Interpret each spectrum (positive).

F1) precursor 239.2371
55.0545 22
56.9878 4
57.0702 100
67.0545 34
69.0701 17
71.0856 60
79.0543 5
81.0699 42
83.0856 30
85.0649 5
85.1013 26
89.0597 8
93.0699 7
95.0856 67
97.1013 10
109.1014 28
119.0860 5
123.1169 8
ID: Composition C16H31O+; not identified further. Likely class: Fatty Acyls. tR 1.0 min.
Peak assignments: 55.0545 = C4H7+; 57.0702 = C4H9+; 67.0545 = C5H7+; 69.0701 = C5H9+; 71.0856 = C5H11+; 79.0543 = C6H7+; 81.0699 = C6H9+; 83.0856 = C6H11+; 85.0649 = C5H9O+; 85.1013 = C6H13+; 93.0699 = C7H9+; 95.0856 = C7H11+; 97.1013 = C7H13+; 109.1014 = C8H13+; 123.1169 = C9H15+

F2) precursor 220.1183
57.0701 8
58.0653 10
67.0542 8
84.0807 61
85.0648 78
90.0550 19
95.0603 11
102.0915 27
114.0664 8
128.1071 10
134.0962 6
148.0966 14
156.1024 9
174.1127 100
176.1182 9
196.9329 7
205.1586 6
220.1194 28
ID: Ion C9H18NO5+, likely [M+H]+ of C9H17NO5; structure open. Likely class: Carboxylic acids and derivatives. tR 1.2 min.
Peak assignments: 57.0701 = C4H9+; 58.0653 = C3H8N+; 67.0542 = C5H7+; 84.0807 = C5H10N+; 85.0648 = C5H9O+; 90.0550 = C3H8NO2+; 102.0915 = C5H12NO+; 128.1071 = C7H14NO+; 148.0966 = C6H14NO3+; 156.1024 = C8H14NO2+; 174.1127 = C8H16NO3+; 220.1194 = C9H18NO5+ precursor

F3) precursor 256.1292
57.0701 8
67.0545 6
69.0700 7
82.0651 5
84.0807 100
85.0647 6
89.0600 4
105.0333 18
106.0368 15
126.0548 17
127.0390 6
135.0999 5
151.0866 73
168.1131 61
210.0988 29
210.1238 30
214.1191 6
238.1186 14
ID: Ion C11H18N3O4+, likely [M+H]+ of C11H17N3O4; structure open. Likely class: Carboxylic acids and derivatives. tR 2.9 min.
Candidates for C11H17N3O4 [M+H]+, with the chance of each: CC(=O)NC(CCCCNC(=O)CC#N)C(=O)O (in silico) 0.11; something else 0.89
Peak assignments: 57.0701 = C4H9+; 67.0545 = C5H7+; 69.0700 = C5H9+; 82.0651 = C5H8N+; 84.0807 = C5H10N+; 85.0647 = C5H9O+; 89.0600 = C4H9O2+; 105.0333 = C7H5O+; 126.0548 = C6H8NO2+; 127.0390 = C6H7O3+; 151.0866 = C8H11N2O+; 168.1131 = C8H14N3O+; 210.1238 = C10H16N3O2+; 214.1191 = C9H16N3O3+; 238.1186 = C11H16N3O3+

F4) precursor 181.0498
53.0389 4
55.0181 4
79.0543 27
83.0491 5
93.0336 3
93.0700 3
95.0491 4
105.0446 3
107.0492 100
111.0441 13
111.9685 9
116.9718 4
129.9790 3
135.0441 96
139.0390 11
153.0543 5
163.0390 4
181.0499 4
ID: Composition C9H9O4+; not identified further. tR 3.3 min.
Peak assignments: 53.0389 = C4H5+; 79.0543 = C6H7+; 83.0491 = C5H7O+; 95.0491 = C6H7O+; 107.0492 = C7H7O+; 111.0441 = C6H7O2+; 135.0441 = C8H7O2+; 139.0390 = C7H7O3+; 153.0543 = C8H9O3+; 181.0499 = C9H9O4+ precursor

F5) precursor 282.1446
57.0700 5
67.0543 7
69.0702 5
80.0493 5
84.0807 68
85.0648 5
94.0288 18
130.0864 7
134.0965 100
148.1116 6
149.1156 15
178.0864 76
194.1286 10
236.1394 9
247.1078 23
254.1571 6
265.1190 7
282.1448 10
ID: Ion C13H20N3O4+, likely [M+H]+ of C13H19N3O4; structure open. tR 3.3 min.
Candidates for C13H19N3O4 [M+H]+, with the chance of each: CC(=O)NC(CCCCNC(=O)c1ccc[nH]1)C(=O)O (in silico) 0.19; something else 0.81
Peak assignments: 57.0700 = C4H9+; 67.0543 = C5H7+; 69.0702 = C5H9+; 80.0493 = C5H6N+; 84.0807 = C5H10N+; 85.0648 = C5H9O+; 94.0288 = C5H4NO+; 130.0864 = C6H12NO2+; 134.0965 = C9H12N+; 148.1116 = C10H14N+; 178.0864 = C10H12NO2+; 194.1286 = C10H16N3O+; 236.1394 = C12H18N3O2+; 247.1078 = C13H15N2O3+; 265.1190 = C13H17N2O4+; 282.1448 = C13H20N3O4+ precursor

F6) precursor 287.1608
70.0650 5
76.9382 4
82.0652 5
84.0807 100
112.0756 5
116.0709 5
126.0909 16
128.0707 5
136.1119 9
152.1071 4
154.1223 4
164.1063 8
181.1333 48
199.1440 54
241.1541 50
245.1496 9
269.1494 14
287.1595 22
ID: Ion C13H23N2O5+, likely [M+H]+ of C13H22N2O5; structure open. Likely class: Carboxylic acids and derivatives. tR 3.4 min.
Candidates for C13H22N2O5 [M+H]+, with the chance of each: CC(=O)NC(CCCCN1CCCC1C(=O)O)C(=O)O (in silico) 0.19; something else 0.81
Peak assignments: 70.0650 = C4H8N+; 82.0652 = C5H8N+; 84.0807 = C5H10N+; 112.0756 = C6H10NO+; 116.0709 = C5H10NO2+; 126.0909 = C7H12NO+; 128.0707 = C6H10NO2+; 136.1119 = C9H14N+; 154.1223 = C9H16NO+; 164.1063 = C10H14NO+; 181.1333 = C10H17N2O+; 199.1440 = C10H19N2O2+; 241.1541 = C12H21N2O3+; 245.1496 = C11H21N2O4+; 269.1494 = C13H21N2O4+; 287.1595 = C13H23N2O5+ precursor

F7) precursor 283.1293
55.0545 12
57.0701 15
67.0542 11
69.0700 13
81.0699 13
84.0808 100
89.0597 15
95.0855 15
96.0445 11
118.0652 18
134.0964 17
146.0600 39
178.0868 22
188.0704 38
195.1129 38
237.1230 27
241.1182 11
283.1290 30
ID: Ion C13H19N2O5+, likely [M+H]+ of C13H18N2O5; structure open. Likely class: Carboxylic acids and derivatives. tR 3.5 min.
Peak assignments: 55.0545 = C4H7+; 57.0701 = C4H9+; 67.0542 = C5H7+; 69.0700 = C5H9+; 81.0699 = C6H9+; 84.0808 = C5H10N+; 89.0597 = C4H9O2+; 95.0855 = C7H11+; 96.0445 = C5H6NO+; 118.0652 = C8H8N+; 134.0964 = C9H12N+; 146.0600 = C9H8NO+; 178.0868 = C10H12NO2+; 188.0704 = C11H10NO2+; 195.1129 = C10H15N2O2+; 237.1230 = C12H17N2O3+; 241.1182 = C11H17N2O4+; 283.1290 = C13H19N2O5+ precursor

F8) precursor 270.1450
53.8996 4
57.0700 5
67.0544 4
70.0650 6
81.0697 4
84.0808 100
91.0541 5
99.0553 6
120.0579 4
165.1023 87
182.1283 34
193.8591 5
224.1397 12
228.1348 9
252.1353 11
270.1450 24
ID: Best ion formula, uncertain: C12H20N3O4+. tR 3.5 min.
Peak assignments: 57.0700 = C4H9+; 67.0544 = C5H7+; 70.0650 = C4H8N+; 81.0697 = C6H9+; 84.0808 = C5H10N+; 91.0541 = C7H7+; 99.0553 = C4H7N2O+; 165.1023 = C9H13N2O+; 182.1283 = C9H16N3O+; 224.1397 = C11H18N3O2+; 228.1348 = C10H18N3O3+; 252.1353 = C12H18N3O3+; 270.1450 = C12H20N3O4+ precursor

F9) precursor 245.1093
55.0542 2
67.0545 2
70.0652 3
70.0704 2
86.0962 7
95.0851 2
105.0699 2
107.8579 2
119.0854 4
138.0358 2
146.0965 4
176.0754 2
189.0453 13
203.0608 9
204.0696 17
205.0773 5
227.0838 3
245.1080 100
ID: Composition C14H14FN2O+; not identified further. Possibly formed in the source. tR 3.7 min.
Peak assignments: 55.0542 = C4H7+; 67.0545 = C5H7+; 70.0652 = C4H8N+; 95.0851 = C7H11+; 105.0699 = C8H9+; 119.0854 = C9H11+; 138.0358 = C7H5FNO+; 146.0965 = C10H12N+; 176.0754 = C10H9FN2+•; 189.0453 = C10H6FN2O+; 203.0608 = C11H8FN2O+; 204.0696 = C11H9FN2O+•; 205.0773 = C11H10FN2O+; 245.1080 = C14H14FN2O+ precursor

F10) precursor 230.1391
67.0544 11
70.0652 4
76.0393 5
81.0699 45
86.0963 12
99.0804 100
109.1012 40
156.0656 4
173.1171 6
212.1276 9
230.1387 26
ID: Composition C11H20NO4+; not identified further. Likely class: Carboxylic acids and derivatives. tR 4.3 min.
Peak assignments: 67.0544 = C5H7+; 76.0393 = C2H6NO2+; 81.0699 = C6H9+; 86.0963 = C5H12N+; 99.0804 = C6H11O+; 109.1012 = C8H13+; 156.0656 = C7H10NO3+; 173.1171 = C9H17O3+; 212.1276 = C11H18NO3+; 230.1387 = C11H20NO4+ precursor

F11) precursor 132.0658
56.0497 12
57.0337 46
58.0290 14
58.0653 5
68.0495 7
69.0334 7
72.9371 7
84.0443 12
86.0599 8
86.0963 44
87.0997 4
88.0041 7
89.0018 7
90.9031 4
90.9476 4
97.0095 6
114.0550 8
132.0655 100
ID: Composition C5H10NO3+; not identified further. tR 4.4 min.
Candidates for C5H9NO3 [M+H]+, with the chance of each: [2-(hydroxymethyl)-4,5-dihydro-1,3-oxazol-4-yl]methanol, OCC1=NC(CO)CO1 0.07; 2-(hydroxymethyl)-3,4-dihydro-2H-pyrrole-3,4-diol, OCC1N=CC(O)C1O 0.05; something else 0.88
Peak assignments: 56.0497 = C3H6N+; 57.0337 = C3H5O+; 58.0290 = C2H4NO+; 58.0653 = C3H8N+; 68.0495 = C4H6N+; 69.0334 = C4H5O+; 84.0443 = C4H6NO+; 86.0599 = C4H8NO+; 114.0550 = C5H8NO2+; 132.0655 = C5H10NO3+ precursor

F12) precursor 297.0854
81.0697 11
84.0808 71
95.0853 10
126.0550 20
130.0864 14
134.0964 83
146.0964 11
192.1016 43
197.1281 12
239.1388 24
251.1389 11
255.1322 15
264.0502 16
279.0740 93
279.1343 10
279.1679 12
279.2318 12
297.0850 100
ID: Composition C14H12F3N2O2+; not identified further. Likely class: Benzene and substituted derivatives. tR 4.4 min.
Peak assignments: 81.0697 = C6H9+; 84.0808 = C5H10N+; 95.0853 = C7H11+; 126.0550 = C6H8NO2+; 134.0964 = C9H12N+; 146.0964 = C10H12N+; 264.0502 = C13H7F3N2O+•; 279.0740 = C14H10F3N2O+; 297.0850 = C14H12F3N2O2+ precursor

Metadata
Organism or sample type: Mus musculus
Acquired on: Q Exactive
Method: Q Exactive
Material: feces
Strain: C57BL/6J
Dataset: Hyperglycemic Gut Antibiotic Resilience
